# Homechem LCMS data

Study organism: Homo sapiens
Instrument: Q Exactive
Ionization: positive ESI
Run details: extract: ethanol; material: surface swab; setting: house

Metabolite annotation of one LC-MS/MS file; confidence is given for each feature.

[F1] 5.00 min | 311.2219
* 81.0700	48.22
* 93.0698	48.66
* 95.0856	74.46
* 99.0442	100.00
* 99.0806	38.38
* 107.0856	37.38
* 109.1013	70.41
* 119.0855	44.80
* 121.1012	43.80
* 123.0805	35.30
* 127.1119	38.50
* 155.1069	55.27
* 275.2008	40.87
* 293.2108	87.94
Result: Composition C18H31O4+; not identified further. Estimated probability 1.00.
Peak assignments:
  293.2108 = C18H29O3+ (loss of H2O)
  275.2008 = C18H27O2+ (loss of 2 H2O)
  155.1069 = C9H15O2+
  127.1119 = C8H15O+
  119.0855 = C9H11+
  109.1013 = C8H13+
  107.0856 = C8H11+
  99.0806 = C6H11O+
  99.0442 = C5H7O2+
  95.0856 = C7H11+
  93.0698 = C7H9+
  81.0700 = C6H9+

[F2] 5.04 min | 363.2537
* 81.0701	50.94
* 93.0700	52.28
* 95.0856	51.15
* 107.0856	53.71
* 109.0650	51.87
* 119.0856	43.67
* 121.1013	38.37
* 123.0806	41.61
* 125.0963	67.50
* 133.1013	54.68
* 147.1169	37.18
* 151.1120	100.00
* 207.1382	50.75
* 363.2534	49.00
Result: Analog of Grindelic acid (CC1=CCC2C(C)(C)CCCC2(C)C12CCC(C)(CC(=O)O)O2); mass difference +42.0106, +C2H2O. So [M+H]+ of C22H34O4. The formula is firmer than the structure.
Peak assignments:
  363.2534 = C22H35O4+ precursor
  151.1120 = C10H15O+
  147.1169 = C11H15+
  133.1013 = C10H13+
  119.0856 = C9H11+
  109.0650 = C7H9O+
  107.0856 = C8H11+
  95.0856 = C7H11+
  93.0700 = C7H9+
  81.0701 = C6H9+

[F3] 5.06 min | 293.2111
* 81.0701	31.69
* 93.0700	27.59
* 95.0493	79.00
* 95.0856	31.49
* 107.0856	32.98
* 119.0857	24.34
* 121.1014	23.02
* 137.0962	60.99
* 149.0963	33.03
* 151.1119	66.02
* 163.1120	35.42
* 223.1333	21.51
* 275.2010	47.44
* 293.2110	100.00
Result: Composition C18H29O3+; not identified further. Class: Fatty Acyls. Estimated probability 1.00.
Peak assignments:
  293.2110 = C18H29O3+ precursor
  275.2010 = C18H27O2+ (loss of H2O)
  223.1333 = C13H19O3+ (loss of C5H10)
  163.1120 = C11H15O+
  151.1119 = C10H15O+
  149.0963 = C10H13O+
  137.0962 = C9H13O+
  119.0857 = C9H11+
  107.0856 = C8H11+
  95.0856 = C7H11+
  95.0493 = C6H7O+
  93.0700 = C7H9+
  81.0701 = C6H9+

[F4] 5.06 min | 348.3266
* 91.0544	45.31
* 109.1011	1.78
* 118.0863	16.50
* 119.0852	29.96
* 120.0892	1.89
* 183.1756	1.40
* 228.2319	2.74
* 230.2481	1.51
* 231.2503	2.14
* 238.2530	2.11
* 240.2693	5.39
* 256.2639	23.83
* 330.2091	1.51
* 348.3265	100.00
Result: Composition C23H42NO+; not identified further. Class: Benzene and substituted derivatives. Estimated probability 0.99.
Peak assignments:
  348.3265 = C23H42NO+ precursor
  256.2639 = C16H34NO+ (loss of C7H8)
  240.2693 = C16H34N+
  238.2530 = C16H32N+
  228.2319 = C14H30NO+
  119.0852 = C9H11+
  91.0544 = C7H7+

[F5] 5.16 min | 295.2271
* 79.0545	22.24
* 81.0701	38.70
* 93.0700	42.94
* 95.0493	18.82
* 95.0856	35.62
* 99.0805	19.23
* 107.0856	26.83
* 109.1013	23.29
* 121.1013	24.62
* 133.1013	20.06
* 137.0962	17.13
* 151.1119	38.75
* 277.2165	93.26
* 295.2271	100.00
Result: Composition C18H31O3+; not identified further. Estimated probability 1.00.
Peak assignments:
  295.2271 = C18H31O3+ precursor
  277.2165 = C18H29O2+ (loss of H2O)
  151.1119 = C10H15O+
  137.0962 = C9H13O+
  133.1013 = C10H13+
  109.1013 = C8H13+
  107.0856 = C8H11+
  99.0805 = C6H11O+
  95.0856 = C7H11+
  95.0493 = C6H7O+
  93.0700 = C7H9+
  81.0701 = C6H9+
  79.0545 = C6H7+

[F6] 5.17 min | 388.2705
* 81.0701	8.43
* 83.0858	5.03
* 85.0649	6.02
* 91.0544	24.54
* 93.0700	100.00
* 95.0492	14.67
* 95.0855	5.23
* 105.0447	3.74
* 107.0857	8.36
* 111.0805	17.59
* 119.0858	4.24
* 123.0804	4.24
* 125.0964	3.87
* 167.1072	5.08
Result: Composition C20H38NO6+; not identified further. Estimated probability 0.91.
Peak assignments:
  167.1072 = C10H15O2+
  119.0858 = C9H11+
  111.0805 = C7H11O+
  107.0857 = C8H11+
  95.0855 = C7H11+
  95.0492 = C6H7O+
  93.0700 = C7H9+
  91.0544 = C7H7+
  85.0649 = C5H9O+
  83.0858 = C6H11+
  81.0701 = C6H9+

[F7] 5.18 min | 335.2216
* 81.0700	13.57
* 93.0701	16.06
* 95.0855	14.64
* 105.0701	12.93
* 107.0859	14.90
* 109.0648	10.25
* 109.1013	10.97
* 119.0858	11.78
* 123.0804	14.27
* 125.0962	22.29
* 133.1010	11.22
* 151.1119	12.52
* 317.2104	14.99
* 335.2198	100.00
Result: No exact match. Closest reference: 6-Oxocativic acid, CC1=CC(=O)C2C(C)(C)CCCC2(C)C1CCC(C)CC(=O)O ([M+H]+ 321.2424), shifted by +13.9793 (+O -H2). So [M+H]+ of C20H30O4. The link is tentative.
Peak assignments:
  335.2198 = C20H31O4+ precursor
  317.2104 = C20H29O3+ (loss of H2O)
  151.1119 = C10H15O+
  133.1010 = C10H13+
  119.0858 = C9H11+
  109.1013 = C8H13+
  109.0648 = C7H9O+
  107.0859 = C8H11+
  105.0701 = C8H9+
  95.0855 = C7H11+
  93.0701 = C7H9+
  81.0700 = C6H9+

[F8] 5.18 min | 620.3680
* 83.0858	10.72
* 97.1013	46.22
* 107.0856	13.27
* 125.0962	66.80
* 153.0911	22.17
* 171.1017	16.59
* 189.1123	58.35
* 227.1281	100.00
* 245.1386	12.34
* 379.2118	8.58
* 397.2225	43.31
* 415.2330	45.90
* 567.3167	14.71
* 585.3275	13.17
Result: Best ion formula, uncertain: C30H54NO12+.
Peak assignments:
  585.3275 = C30H49O11+ (loss of H2O + NH3)
  567.3167 = C30H47O10+ (loss of 2 H2O + NH3)
  415.2330 = C21H35O8+
  397.2225 = C21H33O7+
  245.1386 = C12H21O5+
  227.1281 = C12H19O4+
  189.1123 = C9H17O4+
  171.1017 = C9H15O3+
  153.0911 = C9H13O2+
  107.0856 = C8H11+
  97.1013 = C7H13+
  83.0858 = C6H11+

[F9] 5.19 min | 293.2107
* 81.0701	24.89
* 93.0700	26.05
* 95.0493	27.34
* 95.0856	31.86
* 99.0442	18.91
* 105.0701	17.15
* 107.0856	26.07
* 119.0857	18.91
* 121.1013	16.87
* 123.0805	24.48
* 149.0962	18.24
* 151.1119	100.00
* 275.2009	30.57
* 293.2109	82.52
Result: Composition C18H29O3+; not identified further. Estimated probability 1.00.
Peak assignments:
  293.2109 = C18H29O3+ precursor
  275.2009 = C18H27O2+ (loss of H2O)
  151.1119 = C10H15O+
  149.0962 = C10H13O+
  119.0857 = C9H11+
  107.0856 = C8H11+
  105.0701 = C8H9+
  99.0442 = C5H7O2+
  95.0856 = C7H11+
  95.0493 = C6H7O+
  93.0700 = C7H9+
  81.0701 = C6H9+

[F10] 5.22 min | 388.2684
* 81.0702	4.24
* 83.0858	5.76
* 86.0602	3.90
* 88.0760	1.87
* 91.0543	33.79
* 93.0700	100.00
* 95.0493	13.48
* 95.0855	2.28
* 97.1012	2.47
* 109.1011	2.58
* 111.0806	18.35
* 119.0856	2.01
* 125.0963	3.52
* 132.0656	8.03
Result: Composition C20H38NO6+; not identified further. Estimated probability 0.91.
Peak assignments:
  111.0806 = C7H11O+
  95.0493 = C6H7O+
  93.0700 = C7H9+
  91.0543 = C7H7+
  83.0858 = C6H11+
  81.0702 = C6H9+

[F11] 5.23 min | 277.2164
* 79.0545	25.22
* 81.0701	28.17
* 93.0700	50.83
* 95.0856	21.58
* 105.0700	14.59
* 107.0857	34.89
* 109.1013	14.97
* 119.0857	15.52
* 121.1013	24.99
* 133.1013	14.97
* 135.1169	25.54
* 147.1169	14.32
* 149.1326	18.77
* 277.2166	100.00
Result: Composition C18H29O2+; not identified further. Estimated probability 1.00.
Peak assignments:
  277.2166 = C18H29O2+ precursor
  149.1326 = C11H17+
  147.1169 = C11H15+
  135.1169 = C10H15+
  133.1013 = C10H13+
  119.0857 = C9H11+
  109.1013 = C8H13+
  107.0857 = C8H11+
  105.0700 = C8H9+
  95.0856 = C7H11+
  93.0700 = C7H9+
  81.0701 = C6H9+
  79.0545 = C6H7+

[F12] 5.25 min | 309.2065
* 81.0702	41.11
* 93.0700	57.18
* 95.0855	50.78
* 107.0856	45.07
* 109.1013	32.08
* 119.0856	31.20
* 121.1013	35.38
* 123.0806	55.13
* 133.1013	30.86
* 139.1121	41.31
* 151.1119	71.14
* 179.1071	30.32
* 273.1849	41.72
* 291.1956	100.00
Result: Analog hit: FA 18:2;O3 | [M+H-2H2O]+ | delta +15.9949 | +O. That gives C18H29O4+. Likely change: an extra oxygen (hydroxylated or oxidized form). The formula is firmer than the structure.
Peak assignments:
  291.1956 = C18H27O3+ (loss of H2O)
  273.1849 = C18H25O2+ (loss of 2 H2O)
  179.1071 = C11H15O2+
  151.1119 = C10H15O+
  139.1121 = C9H15O+
  133.1013 = C10H13+
  119.0856 = C9H11+
  109.1013 = C8H13+
  107.0856 = C8H11+
  95.0855 = C7H11+
  93.0700 = C7H9+
  81.0702 = C6H9+

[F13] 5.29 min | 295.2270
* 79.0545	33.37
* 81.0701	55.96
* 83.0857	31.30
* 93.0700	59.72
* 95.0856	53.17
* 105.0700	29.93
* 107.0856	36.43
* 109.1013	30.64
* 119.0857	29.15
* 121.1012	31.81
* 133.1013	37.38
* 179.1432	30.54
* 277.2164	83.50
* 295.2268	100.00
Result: Composition C18H31O3+; not identified further. Estimated probability 1.00.
Peak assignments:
  295.2268 = C18H31O3+ precursor
  277.2164 = C18H29O2+ (loss of H2O)
  179.1432 = C12H19O+
  133.1013 = C10H13+
  119.0857 = C9H11+
  109.1013 = C8H13+
  107.0856 = C8H11+
  105.0700 = C8H9+
  95.0856 = C7H11+
  93.0700 = C7H9+
  83.0857 = C6H11+
  81.0701 = C6H9+
  79.0545 = C6H7+

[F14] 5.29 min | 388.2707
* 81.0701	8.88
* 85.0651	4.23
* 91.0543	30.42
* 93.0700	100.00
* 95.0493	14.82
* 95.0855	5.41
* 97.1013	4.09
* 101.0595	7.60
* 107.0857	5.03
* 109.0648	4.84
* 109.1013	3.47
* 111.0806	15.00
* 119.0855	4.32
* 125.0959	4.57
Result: Composition C20H38NO6+; not identified further. Estimated probability 0.91.
Peak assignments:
  119.0855 = C9H11+
  111.0806 = C7H11O+
  109.0648 = C7H9O+
  107.0857 = C8H11+
  101.0595 = C5H9O2+
  97.1013 = C7H13+
  95.0855 = C7H11+
  95.0493 = C6H7O+
  93.0700 = C7H9+
  91.0543 = C7H7+
  85.0651 = C5H9O+
  81.0701 = C6H9+

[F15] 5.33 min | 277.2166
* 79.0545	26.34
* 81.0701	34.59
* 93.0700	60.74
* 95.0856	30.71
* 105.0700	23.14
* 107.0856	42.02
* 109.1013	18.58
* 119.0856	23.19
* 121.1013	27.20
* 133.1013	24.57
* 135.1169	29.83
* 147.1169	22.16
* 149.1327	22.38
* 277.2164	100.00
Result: Composition C18H29O2+; not identified further. Estimated probability 1.00.
Peak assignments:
  277.2164 = C18H29O2+ precursor
  149.1327 = C11H17+
  147.1169 = C11H15+
  135.1169 = C10H15+
  133.1013 = C10H13+
  119.0856 = C9H11+
  109.1013 = C8H13+
  107.0856 = C8H11+
  105.0700 = C8H9+
  95.0856 = C7H11+
  93.0700 = C7H9+
  81.0701 = C6H9+
  79.0545 = C6H7+

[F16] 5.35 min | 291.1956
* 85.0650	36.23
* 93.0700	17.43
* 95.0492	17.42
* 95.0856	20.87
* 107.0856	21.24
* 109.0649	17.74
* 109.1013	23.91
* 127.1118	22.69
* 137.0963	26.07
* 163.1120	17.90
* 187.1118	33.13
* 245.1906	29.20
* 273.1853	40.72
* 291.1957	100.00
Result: Composition C18H27O3+; not identified further. Estimated probability 1.00.
Peak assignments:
  291.1957 = C18H27O3+ precursor
  273.1853 = C18H25O2+ (loss of H2O)
  245.1906 = C17H25O+ (loss of CH2O2)
  187.1118 = C13H15O+
  163.1120 = C11H15O+
  137.0963 = C9H13O+
  127.1118 = C8H15O+
  109.1013 = C8H13+
  109.0649 = C7H9O+
  107.0856 = C8H11+
  95.0856 = C7H11+
  95.0492 = C6H7O+
  93.0700 = C7H9+
  85.0650 = C5H9O+

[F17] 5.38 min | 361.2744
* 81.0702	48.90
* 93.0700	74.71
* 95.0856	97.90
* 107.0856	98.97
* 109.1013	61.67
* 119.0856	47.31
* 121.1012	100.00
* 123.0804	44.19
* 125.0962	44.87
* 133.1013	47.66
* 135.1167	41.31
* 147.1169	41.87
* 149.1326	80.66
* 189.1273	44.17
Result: Composition C23H37O3+; not identified further. Estimated probability 0.99.
Peak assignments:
  189.1273 = C13H17O+
  149.1326 = C11H17+
  147.1169 = C11H15+
  135.1167 = C10H15+
  133.1013 = C10H13+
  119.0856 = C9H11+
  109.1013 = C8H13+
  107.0856 = C8H11+
  95.0856 = C7H11+
  93.0700 = C7H9+
  81.0702 = C6H9+

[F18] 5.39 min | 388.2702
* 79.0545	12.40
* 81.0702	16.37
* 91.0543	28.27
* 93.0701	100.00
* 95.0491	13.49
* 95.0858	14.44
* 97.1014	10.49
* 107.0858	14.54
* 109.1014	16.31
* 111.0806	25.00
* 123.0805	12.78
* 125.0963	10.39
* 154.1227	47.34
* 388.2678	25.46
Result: Best ion formula, uncertain: C20H38NO6+. Estimated probability 0.81.
Peak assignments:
  388.2678 = C20H38NO6+ precursor
  154.1227 = C9H16NO+
  111.0806 = C7H11O+
  109.1014 = C8H13+
  107.0858 = C8H11+
  97.1014 = C7H13+
  95.0858 = C7H11+
  95.0491 = C6H7O+
  93.0701 = C7H9+
  91.0543 = C7H7+
  81.0702 = C6H9+
  79.0545 = C6H7+

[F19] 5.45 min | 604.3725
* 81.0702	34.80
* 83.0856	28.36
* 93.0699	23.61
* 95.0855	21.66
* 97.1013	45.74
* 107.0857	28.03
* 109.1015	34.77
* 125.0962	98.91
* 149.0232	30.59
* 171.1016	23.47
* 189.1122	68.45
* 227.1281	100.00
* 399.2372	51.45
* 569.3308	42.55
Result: C30H54NO11+; most likely C30H50O11 as [M+NH4]+. No structure assigned. Class: Glycerolipids. Estimated probability 0.94.
Peak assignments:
  569.3308 = C30H49O10+ (loss of H2O + NH3)
  399.2372 = C21H35O7+
  227.1281 = C12H19O4+
  189.1122 = C9H17O4+
  171.1016 = C9H15O3+
  149.0232 = C8H5O3+
  109.1015 = C8H13+
  107.0857 = C8H11+
  97.1013 = C7H13+
  95.0855 = C7H11+
  93.0699 = C7H9+
  83.0856 = C6H11+
  81.0702 = C6H9+

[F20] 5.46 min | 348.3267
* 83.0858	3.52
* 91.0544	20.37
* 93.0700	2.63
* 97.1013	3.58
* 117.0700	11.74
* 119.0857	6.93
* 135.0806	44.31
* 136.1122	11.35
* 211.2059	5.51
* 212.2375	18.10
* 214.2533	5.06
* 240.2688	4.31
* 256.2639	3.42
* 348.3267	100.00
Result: Composition C23H42NO+; not identified further. Class: Benzene and substituted derivatives. Estimated probability 1.00.
Peak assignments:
  348.3267 = C23H42NO+ precursor
  256.2639 = C16H34NO+ (loss of C7H8)
  240.2688 = C16H34N+
  214.2533 = C14H32N+
  212.2375 = C14H30N+
  211.2059 = C14H27O+
  136.1122 = C9H14N+
  119.0857 = C9H11+
  117.0700 = C9H9+
  97.1013 = C7H13+
  93.0700 = C7H9+
  91.0544 = C7H7+
  83.0858 = C6H11+

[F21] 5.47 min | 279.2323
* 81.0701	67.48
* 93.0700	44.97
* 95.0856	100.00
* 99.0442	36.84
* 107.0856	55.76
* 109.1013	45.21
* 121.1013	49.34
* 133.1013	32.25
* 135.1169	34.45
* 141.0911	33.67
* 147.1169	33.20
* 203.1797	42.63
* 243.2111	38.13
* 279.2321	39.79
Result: Composition C18H31O2+; not identified further. Estimated probability 1.00.
Peak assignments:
  279.2321 = C18H31O2+ precursor
  243.2111 = C18H27+ (loss of 2 H2O)
  203.1797 = C15H23+ (loss of C3H8O2)
  147.1169 = C11H15+
  141.0911 = C8H13O2+
  135.1169 = C10H15+
  133.1013 = C10H13+
  109.1013 = C8H13+
  107.0856 = C8H11+
  99.0442 = C5H7O2+
  95.0856 = C7H11+
  93.0700 = C7H9+
  81.0701 = C6H9+

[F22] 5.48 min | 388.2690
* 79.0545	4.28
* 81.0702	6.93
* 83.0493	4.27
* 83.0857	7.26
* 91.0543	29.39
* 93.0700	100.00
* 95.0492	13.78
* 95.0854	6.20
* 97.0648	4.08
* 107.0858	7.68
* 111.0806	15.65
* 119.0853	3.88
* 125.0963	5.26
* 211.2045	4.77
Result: Composition C20H38NO6+; not identified further. Estimated probability 0.91.
Peak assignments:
  111.0806 = C7H11O+
  107.0858 = C8H11+
  97.0648 = C6H9O+
  95.0854 = C7H11+
  95.0492 = C6H7O+
  93.0700 = C7H9+
  91.0543 = C7H7+
  83.0857 = C6H11+
  83.0493 = C5H7O+
  81.0702 = C6H9+
  79.0545 = C6H7+

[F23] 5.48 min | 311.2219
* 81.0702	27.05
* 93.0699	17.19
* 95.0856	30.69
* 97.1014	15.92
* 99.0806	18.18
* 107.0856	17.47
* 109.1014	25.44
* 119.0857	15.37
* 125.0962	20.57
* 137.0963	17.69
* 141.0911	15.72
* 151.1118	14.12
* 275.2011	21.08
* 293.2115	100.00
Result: Composition C18H31O4+; not identified further. Class: Fatty Acyls. Estimated probability 1.00.
Peak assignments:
  293.2115 = C18H29O3+ (loss of H2O)
  275.2011 = C18H27O2+ (loss of 2 H2O)
  151.1118 = C10H15O+
  141.0911 = C8H13O2+
  137.0963 = C9H13O+
  119.0857 = C9H11+
  109.1014 = C8H13+
  107.0856 = C8H11+
  99.0806 = C6H11O+
  97.1014 = C7H13+
  95.0856 = C7H11+
  93.0699 = C7H9+
  81.0702 = C6H9+

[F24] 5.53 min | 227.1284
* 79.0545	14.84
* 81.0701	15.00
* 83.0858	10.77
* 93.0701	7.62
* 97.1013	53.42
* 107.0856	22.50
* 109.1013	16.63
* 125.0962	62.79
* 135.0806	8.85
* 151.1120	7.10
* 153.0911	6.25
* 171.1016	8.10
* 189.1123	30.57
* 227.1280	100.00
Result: Composition C12H19O4+; not identified further. May be an in-source fragment. Estimated probability 1.00.
Peak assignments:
  227.1280 = C12H19O4+ precursor
  189.1123 = C9H17O4+ (loss of C3H2)
  171.1016 = C9H15O3+ (loss of C3H4O)
  153.0911 = C9H13O2+ (loss of C3H6O2)
  151.1120 = C10H15O+ (loss of C2H4O3)
  109.1013 = C8H13+
  107.0856 = C8H11+
  97.1013 = C7H13+
  93.0701 = C7H9+
  83.0858 = C6H11+
  81.0701 = C6H9+
  79.0545 = C6H7+

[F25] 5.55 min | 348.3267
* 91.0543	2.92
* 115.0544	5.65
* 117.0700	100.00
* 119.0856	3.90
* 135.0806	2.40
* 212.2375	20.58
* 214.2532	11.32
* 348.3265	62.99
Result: Composition C23H42NO+; not identified further. Class: Benzene and substituted derivatives. Estimated probability 1.00.
Peak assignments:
  348.3265 = C23H42NO+ precursor
  214.2532 = C14H32N+
  212.2375 = C14H30N+
  117.0700 = C9H9+
  115.0544 = C9H7+

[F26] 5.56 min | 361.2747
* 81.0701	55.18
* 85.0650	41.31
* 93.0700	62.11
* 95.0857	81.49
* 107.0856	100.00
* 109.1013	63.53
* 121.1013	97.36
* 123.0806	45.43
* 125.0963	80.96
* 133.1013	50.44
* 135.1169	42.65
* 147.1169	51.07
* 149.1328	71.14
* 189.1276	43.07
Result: Composition C23H37O3+; not identified further. Estimated probability 0.99.
Peak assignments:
  189.1276 = C13H17O+
  149.1328 = C11H17+
  147.1169 = C11H15+
  135.1169 = C10H15+
  133.1013 = C10H13+
  109.1013 = C8H13+
  107.0856 = C8H11+
  95.0857 = C7H11+
  93.0700 = C7H9+
  85.0650 = C5H9O+
  81.0701 = C6H9+

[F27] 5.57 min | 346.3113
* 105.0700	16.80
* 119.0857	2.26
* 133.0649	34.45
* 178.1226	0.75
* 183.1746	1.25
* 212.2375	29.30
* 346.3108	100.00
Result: C23H40NO+; most likely C23H40NO as [M]+. No structure assigned. Estimated probability 0.78.
Peak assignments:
  346.3108 = C23H40NO+ precursor
  212.2375 = C14H30N+
  133.0649 = C9H9O+
  119.0857 = C9H11+
  105.0700 = C8H9+
Candidates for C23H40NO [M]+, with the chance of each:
  18% CCCCCCCCCCCC[N+](C)(C)Cc1ccc(C(C)=O)cc1 (in silico)
  82% other

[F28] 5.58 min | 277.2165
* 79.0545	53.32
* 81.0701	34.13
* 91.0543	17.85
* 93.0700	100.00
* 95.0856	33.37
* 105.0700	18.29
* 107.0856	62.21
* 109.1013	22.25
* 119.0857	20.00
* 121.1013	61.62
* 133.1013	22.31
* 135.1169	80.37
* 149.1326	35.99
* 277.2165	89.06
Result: Composition C18H29O2+; not identified further. Estimated probability 1.00.
Peak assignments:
  277.2165 = C18H29O2+ precursor
  149.1326 = C11H17+
  135.1169 = C10H15+
  133.1013 = C10H13+
  119.0857 = C9H11+
  109.1013 = C8H13+
  107.0856 = C8H11+
  105.0700 = C8H9+
  95.0856 = C7H11+
  93.0700 = C7H9+
  91.0543 = C7H7+
  81.0701 = C6H9+
  79.0545 = C6H7+

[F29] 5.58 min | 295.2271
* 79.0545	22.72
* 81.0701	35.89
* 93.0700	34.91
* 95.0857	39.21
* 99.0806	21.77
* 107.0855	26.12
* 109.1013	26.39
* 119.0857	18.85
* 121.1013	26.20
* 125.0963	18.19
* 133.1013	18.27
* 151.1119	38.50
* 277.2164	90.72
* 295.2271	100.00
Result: Composition C18H31O3+; not identified further. Estimated probability 1.00.
Peak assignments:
  295.2271 = C18H31O3+ precursor
  277.2164 = C18H29O2+ (loss of H2O)
  151.1119 = C10H15O+
  133.1013 = C10H13+
  119.0857 = C9H11+
  109.1013 = C8H13+
  107.0855 = C8H11+
  99.0806 = C6H11O+
  95.0857 = C7H11+
  93.0700 = C7H9+
  81.0701 = C6H9+
  79.0545 = C6H7+

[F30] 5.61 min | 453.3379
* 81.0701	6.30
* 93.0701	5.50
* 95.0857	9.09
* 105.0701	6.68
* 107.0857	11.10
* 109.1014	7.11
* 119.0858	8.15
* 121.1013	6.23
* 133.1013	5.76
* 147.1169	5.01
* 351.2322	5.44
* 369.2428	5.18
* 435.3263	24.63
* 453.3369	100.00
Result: Composition C30H45O3+; not identified further. Estimated probability 1.00.
Peak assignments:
  453.3369 = C30H45O3+ precursor
  435.3263 = C30H43O2+ (loss of H2O)
  369.2428 = C24H33O3+ (loss of C6H12)
  351.2322 = C24H31O2+
  147.1169 = C11H15+
  133.1013 = C10H13+
  119.0858 = C9H11+
  109.1014 = C8H13+
  107.0857 = C8H11+
  105.0701 = C8H9+
  95.0857 = C7H11+
  93.0701 = C7H9+
  81.0701 = C6H9+
